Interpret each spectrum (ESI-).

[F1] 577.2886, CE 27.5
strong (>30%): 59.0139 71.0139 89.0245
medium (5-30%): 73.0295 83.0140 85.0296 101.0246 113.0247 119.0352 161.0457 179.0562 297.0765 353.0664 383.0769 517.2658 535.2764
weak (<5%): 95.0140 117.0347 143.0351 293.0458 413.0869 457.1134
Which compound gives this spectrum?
Ion formula C27H45O13-; adduct and structure open. (p = 0.99).
Peaks: 59.0139 C2H3O2-; 71.0139 C3H3O2-; 73.0295 C3H5O2-; 83.0140 C4H3O2-; 85.0296 C4H5O2-; 89.0245 C3H5O3-; 95.0140 C5H3O2-; 101.0246 C4H5O3-; 113.0247 C5H5O3-; 119.0352 C4H7O4-; 143.0351 C6H7O4-; 161.0457 C6H9O5-; 179.0562 C6H11O6-; 297.0765 C17H13O5-; 517.2658 C25H41O11- loss of C2H4O2; 535.2764 C25H43O12- loss of C2H2O

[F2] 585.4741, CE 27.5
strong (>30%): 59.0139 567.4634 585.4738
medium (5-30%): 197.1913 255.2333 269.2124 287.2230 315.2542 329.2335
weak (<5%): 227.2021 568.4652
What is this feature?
Ion C34H65O7-, likely [M-H]- of C34H66O7; structure open. (p = 0.99).
Peaks: 59.0139 C2H3O2-; 197.1913 C13H25O-; 255.2333 C16H31O2-; 269.2124 C16H29O3-; 287.2230 C16H31O4-; 315.2542 C18H35O4-; 329.2335 C18H33O5-; 567.4634 C34H63O6- loss of H2O; 585.4738 C34H65O7- (precursor)

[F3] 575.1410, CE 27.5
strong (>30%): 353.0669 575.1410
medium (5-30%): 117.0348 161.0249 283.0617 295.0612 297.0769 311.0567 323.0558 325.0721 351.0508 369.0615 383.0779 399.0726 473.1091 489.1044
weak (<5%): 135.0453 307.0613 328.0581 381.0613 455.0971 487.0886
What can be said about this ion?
Ion C27H27O14-, likely [M-H]- of C27H28O14; structure open. (p = 0.99).
Chance of each structure: CC1OC(c2c(O)c(C3OC(CO)C(O)C(O)C3O)c3oc(-c4ccc(O)cc4)cc(=O)c3c2O)C(O)C(O)C1=O as [M-H]- (in silico) 8%; Vicenin 2, O=c1cc(-c2ccc(O)cc2)oc2c(C3OC(CO)C(O)C(O)C3O)c(O)c(C3OC(CO)C(O)C(O)C3O)c(O)c12 as [M-H-H2O]- 3%; other 89%
Peaks: 117.0348 C8H5O-; 135.0453 C8H7O2-; 161.0249 C9H5O3-; 283.0617 C16H11O5-; 295.0612 C17H11O5-; 297.0769 C17H13O5-; 307.0613 C18H11O5-; 311.0567 C17H11O6-; 323.0558 C18H11O6-; 325.0721 C18H13O6-; 351.0508 C19H11O7-; 353.0669 C19H13O7-; 369.0615 C19H13O8-; 381.0613 C20H13O8-; 383.0779 C20H15O8-; 399.0726 C20H15O9-; 473.1091 C23H21O11-; 487.0886 C23H19O12- loss of C4H8O2; 489.1044 C23H21O12- loss of C4H6O2; 575.1410 C27H27O14- (precursor)

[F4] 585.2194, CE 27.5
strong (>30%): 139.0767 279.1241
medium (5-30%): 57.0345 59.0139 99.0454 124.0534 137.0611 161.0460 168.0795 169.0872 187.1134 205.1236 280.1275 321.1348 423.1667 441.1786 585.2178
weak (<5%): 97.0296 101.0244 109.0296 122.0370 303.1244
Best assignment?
Ion formula C27H37O14-; adduct and structure open. (p = 1.00).
Peaks: 57.0345 C3H5O-; 59.0139 C2H3O2-; 99.0454 C5H7O2-; 137.0611 C8H9O2-; 139.0767 C8H11O2-; 161.0460 C6H9O5-; 168.0795 C9H12O3-•; 169.0872 C9H13O3-; 187.1134 C13H15O-; 205.1236 C13H17O2-; 279.1241 C15H19O5-; 303.1244 C17H19O5-; 321.1348 C17H21O6-; 423.1667 C21H27O9-; 441.1786 C21H29O10-; 585.2178 C27H37O14- (precursor)

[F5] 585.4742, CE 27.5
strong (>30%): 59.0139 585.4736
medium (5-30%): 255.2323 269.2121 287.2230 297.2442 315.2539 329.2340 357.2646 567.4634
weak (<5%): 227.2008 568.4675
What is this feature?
Ion C34H65O7-, likely [M-H]- of C34H66O7; structure open. (p = 0.99).
Peaks: 59.0139 C2H3O2-; 269.2121 C16H29O3-; 287.2230 C16H31O4-; 297.2442 C18H33O3-; 315.2539 C18H35O4-; 329.2340 C18H33O5-; 357.2646 C20H37O5-; 567.4634 C34H63O6- loss of H2O; 585.4736 C34H65O7- (precursor)

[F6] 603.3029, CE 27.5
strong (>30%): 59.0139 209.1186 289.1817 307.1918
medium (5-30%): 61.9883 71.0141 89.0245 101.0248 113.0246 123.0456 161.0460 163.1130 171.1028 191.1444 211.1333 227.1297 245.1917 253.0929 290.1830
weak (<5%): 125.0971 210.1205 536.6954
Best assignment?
Ion formula C29H47O13-; adduct and structure open. (p = 0.95).
Peaks: 59.0139 C2H3O2-; 71.0141 C3H3O2-; 89.0245 C3H5O3-; 101.0248 C4H5O3-; 113.0246 C5H5O3-; 123.0456 C7H7O2-; 125.0971 C8H13O-; 161.0460 C6H9O5-; 163.1130 C11H15O-; 171.1028 C9H15O3-; 191.1444 C13H19O-; 209.1186 C12H17O3-; 211.1333 C12H19O3-; 227.1297 C12H19O4-; 245.1917 C17H25O-; 253.0929 C9H17O8-; 289.1817 C18H25O3-; 307.1918 C18H27O4-

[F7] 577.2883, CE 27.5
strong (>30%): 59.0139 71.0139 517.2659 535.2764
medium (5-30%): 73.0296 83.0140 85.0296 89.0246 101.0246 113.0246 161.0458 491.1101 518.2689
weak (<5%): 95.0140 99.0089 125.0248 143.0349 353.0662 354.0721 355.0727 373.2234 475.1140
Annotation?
Ion formula C27H45O13-; adduct and structure open. Likely class: Prenol lipids. (p = 0.99).
Peaks: 59.0139 C2H3O2-; 71.0139 C3H3O2-; 73.0296 C3H5O2-; 83.0140 C4H3O2-; 85.0296 C4H5O2-; 89.0246 C3H5O3-; 99.0089 C4H3O3-; 101.0246 C4H5O3-; 113.0246 C5H5O3-; 161.0458 C6H9O5-; 373.2234 C19H33O7-; 517.2659 C25H41O11- loss of C2H4O2; 535.2764 C25H43O12- loss of C2H2O

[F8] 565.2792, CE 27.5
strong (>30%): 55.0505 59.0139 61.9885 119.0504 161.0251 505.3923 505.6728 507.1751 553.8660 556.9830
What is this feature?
Not annotated.

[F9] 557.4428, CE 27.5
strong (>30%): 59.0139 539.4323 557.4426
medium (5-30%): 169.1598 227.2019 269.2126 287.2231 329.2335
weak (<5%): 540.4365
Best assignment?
Ion C32H61O7-, likely [M-H]- of C32H62O7; structure open. (p = 0.99).
Peaks: 59.0139 C2H3O2-; 169.1598 C11H21O-; 227.2019 C14H27O2-; 269.2126 C16H29O3-; 287.2231 C16H31O4-; 329.2335 C18H33O5-; 539.4323 C32H59O6- loss of H2O; 557.4426 C32H61O7- (precursor)

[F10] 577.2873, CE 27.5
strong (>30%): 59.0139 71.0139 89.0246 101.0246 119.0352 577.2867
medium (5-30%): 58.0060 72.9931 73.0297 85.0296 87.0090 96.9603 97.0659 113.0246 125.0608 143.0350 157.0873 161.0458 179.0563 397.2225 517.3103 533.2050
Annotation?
Ion formula C27H45O13-; adduct and structure open. (p = 0.99).
Peaks: 59.0139 C2H3O2-; 71.0139 C3H3O2-; 72.9931 C2HO3-; 73.0297 C3H5O2-; 85.0296 C4H5O2-; 87.0090 C3H3O3-; 89.0246 C3H5O3-; 97.0659 C6H9O-; 101.0246 C4H5O3-; 113.0246 C5H5O3-; 119.0352 C4H7O4-; 125.0608 C7H9O2-; 143.0350 C6H7O4-; 157.0873 C8H13O3-; 161.0458 C6H9O5-; 179.0563 C6H11O6-; 577.2867 C27H45O13- (precursor)

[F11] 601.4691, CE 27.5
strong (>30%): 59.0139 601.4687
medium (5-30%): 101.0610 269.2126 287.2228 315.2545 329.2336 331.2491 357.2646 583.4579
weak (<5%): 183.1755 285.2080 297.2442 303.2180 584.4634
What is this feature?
Ion C34H65O8-, likely [M-H]- of C34H66O8; structure open. (p = 1.00).
Peaks: 59.0139 C2H3O2-; 101.0610 C5H9O2-; 269.2126 C16H29O3-; 287.2228 C16H31O4-; 303.2180 C16H31O5-; 315.2545 C18H35O4-; 329.2336 C18H33O5-; 331.2491 C18H35O5-; 357.2646 C20H37O5-; 583.4579 C34H63O7- loss of H2O; 601.4687 C34H65O8- (precursor)

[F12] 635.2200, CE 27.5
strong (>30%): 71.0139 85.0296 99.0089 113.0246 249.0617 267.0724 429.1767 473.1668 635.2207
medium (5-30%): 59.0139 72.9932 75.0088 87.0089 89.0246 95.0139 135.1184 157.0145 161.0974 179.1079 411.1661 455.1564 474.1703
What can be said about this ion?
Ion formula C27H39O17-; adduct and structure open. (p = 0.99).
Peaks: 59.0139 C2H3O2-; 71.0139 C3H3O2-; 72.9932 C2HO3-; 75.0088 C2H3O3-; 85.0296 C4H5O2-; 87.0089 C3H3O3-; 89.0246 C3H5O3-; 95.0139 C5H3O2-; 99.0089 C4H3O3-; 113.0246 C5H5O3-; 135.1184 C10H15-; 157.0145 C6H5O5-; 161.0974 C11H13O-; 179.1079 C11H15O2-; 249.0617 C9H13O8-; 267.0724 C9H15O9-; 411.1661 C20H27O9-; 429.1767 C20H29O10-; 455.1564 C21H27O11-; 473.1668 C21H29O12-; 635.2207 C27H39O17- (precursor)

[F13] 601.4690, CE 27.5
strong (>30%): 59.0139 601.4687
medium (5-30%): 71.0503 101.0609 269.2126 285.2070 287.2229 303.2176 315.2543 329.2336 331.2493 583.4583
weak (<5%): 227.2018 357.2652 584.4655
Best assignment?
Ion C34H65O8-, likely [M-H]- of C34H66O8; structure open. (p = 1.00).
Peaks: 59.0139 C2H3O2-; 71.0503 C4H7O-; 101.0609 C5H9O2-; 269.2126 C16H29O3-; 285.2070 C16H29O4-; 287.2229 C16H31O4-; 303.2176 C16H31O5-; 315.2543 C18H35O4-; 329.2336 C18H33O5-; 331.2493 C18H35O5-; 583.4583 C34H63O7- loss of H2O; 601.4687 C34H65O8- (precursor)

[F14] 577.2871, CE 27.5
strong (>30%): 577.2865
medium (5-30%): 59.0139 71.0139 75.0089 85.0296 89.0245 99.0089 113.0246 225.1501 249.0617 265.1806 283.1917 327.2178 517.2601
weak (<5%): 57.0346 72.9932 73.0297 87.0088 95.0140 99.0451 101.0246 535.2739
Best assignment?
Ion C27H45O13-, likely [M-H]- of C27H46O13; structure open. (p = 0.94).
Peaks: 57.0346 C3H5O-; 59.0139 C2H3O2-; 71.0139 C3H3O2-; 72.9932 C2HO3-; 73.0297 C3H5O2-; 75.0089 C2H3O3-; 85.0296 C4H5O2-; 87.0088 C3H3O3-; 89.0245 C3H5O3-; 95.0140 C5H3O2-; 99.0089 C4H3O3-; 99.0451 C5H7O2-; 101.0246 C4H5O3-; 113.0246 C5H5O3-; 225.1501 C13H21O3-; 249.0617 C9H13O8-; 265.1806 C16H25O3-; 283.1917 C16H27O4-; 327.2178 C18H31O5-; 577.2865 C27H45O13- (precursor)

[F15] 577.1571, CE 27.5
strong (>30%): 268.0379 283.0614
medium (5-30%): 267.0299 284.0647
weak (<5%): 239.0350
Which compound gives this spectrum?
Ion C27H29O14-, likely [M-H]- of C27H30O14; structure open. Likely class: Isoflavonoids. (p = 0.99).
Peaks: 268.0379 C15H8O5-•; 283.0614 C16H11O5-

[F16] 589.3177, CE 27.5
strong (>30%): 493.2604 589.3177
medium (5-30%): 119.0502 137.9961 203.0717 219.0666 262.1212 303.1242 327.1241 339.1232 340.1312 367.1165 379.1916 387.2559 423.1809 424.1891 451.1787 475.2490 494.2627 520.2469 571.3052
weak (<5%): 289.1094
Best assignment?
No confident match or formula.

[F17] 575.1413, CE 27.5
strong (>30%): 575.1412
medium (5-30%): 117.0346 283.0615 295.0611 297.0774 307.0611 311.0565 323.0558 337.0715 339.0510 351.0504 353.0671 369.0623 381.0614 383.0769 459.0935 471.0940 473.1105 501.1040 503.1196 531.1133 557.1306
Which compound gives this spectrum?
Ion formula C27H27O14-; adduct and structure open. (p = 1.00).
Peaks: 117.0346 C8H5O-; 283.0615 C16H11O5-; 295.0611 C17H11O5-; 297.0774 C17H13O5-; 307.0611 C18H11O5-; 311.0565 C17H11O6-; 323.0558 C18H11O6-; 337.0715 C19H13O6-; 339.0510 C18H11O7-; 353.0671 C19H13O7-; 369.0623 C19H13O8-; 381.0614 C20H13O8-; 383.0769 C20H15O8-; 459.0935 C22H19O11-; 471.0940 C23H19O11-; 473.1105 C23H21O11-; 501.1040 C24H21O12- loss of C3H6O2; 503.1196 C24H23O12- loss of C3H4O2; 557.1306 C27H25O13- loss of H2O; 575.1412 C27H27O14- (precursor)

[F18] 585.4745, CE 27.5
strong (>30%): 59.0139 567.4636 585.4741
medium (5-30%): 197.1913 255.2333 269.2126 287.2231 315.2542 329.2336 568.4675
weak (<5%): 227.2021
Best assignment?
Ion C34H65O7-, likely [M-H]- of C34H66O7; structure open. (p = 0.99).
Peaks: 59.0139 C2H3O2-; 197.1913 C13H25O-; 255.2333 C16H31O2-; 269.2126 C16H29O3-; 287.2231 C16H31O4-; 315.2542 C18H35O4-; 329.2336 C18H33O5-; 567.4636 C34H63O6- loss of H2O; 585.4741 C34H65O7- (precursor)

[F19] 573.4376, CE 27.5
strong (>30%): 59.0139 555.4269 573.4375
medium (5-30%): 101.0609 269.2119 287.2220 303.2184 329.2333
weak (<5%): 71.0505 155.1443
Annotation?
Ion C32H61O8-, likely [M-H]- of C32H62O8; structure open. (p = 0.93).
Peaks: 59.0139 C2H3O2-; 71.0505 C4H7O-; 101.0609 C5H9O2-; 155.1443 C10H19O-; 269.2119 C16H29O3-; 303.2184 C16H31O5-; 329.2333 C18H33O5-; 555.4269 C32H59O7- loss of H2O; 573.4375 C32H61O8- (precursor)

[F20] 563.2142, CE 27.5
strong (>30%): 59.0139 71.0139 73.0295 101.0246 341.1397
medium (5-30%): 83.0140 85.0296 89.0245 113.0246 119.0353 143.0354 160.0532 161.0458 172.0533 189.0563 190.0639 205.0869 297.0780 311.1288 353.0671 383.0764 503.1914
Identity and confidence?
Ion formula C28H35O12-; adduct and structure open. (p = 0.99).
Peaks: 59.0139 C2H3O2-; 71.0139 C3H3O2-; 73.0295 C3H5O2-; 83.0140 C4H3O2-; 85.0296 C4H5O2-; 89.0245 C3H5O3-; 101.0246 C4H5O3-; 113.0246 C5H5O3-; 119.0353 C4H7O4-; 143.0354 C6H7O4-; 161.0458 C6H9O5-; 189.0563 C11H9O3-; 190.0639 C11H10O3-•; 205.0869 C12H13O3-; 297.0780 C17H13O5-; 311.1288 C19H19O4-; 341.1397 C20H21O5-

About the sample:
Study organism: Rhynchosia volubilis
MS platform: Q Exactive
Project: Reference metabolome of Rhynchosia volubilis, several tissues, redundant spectra removed
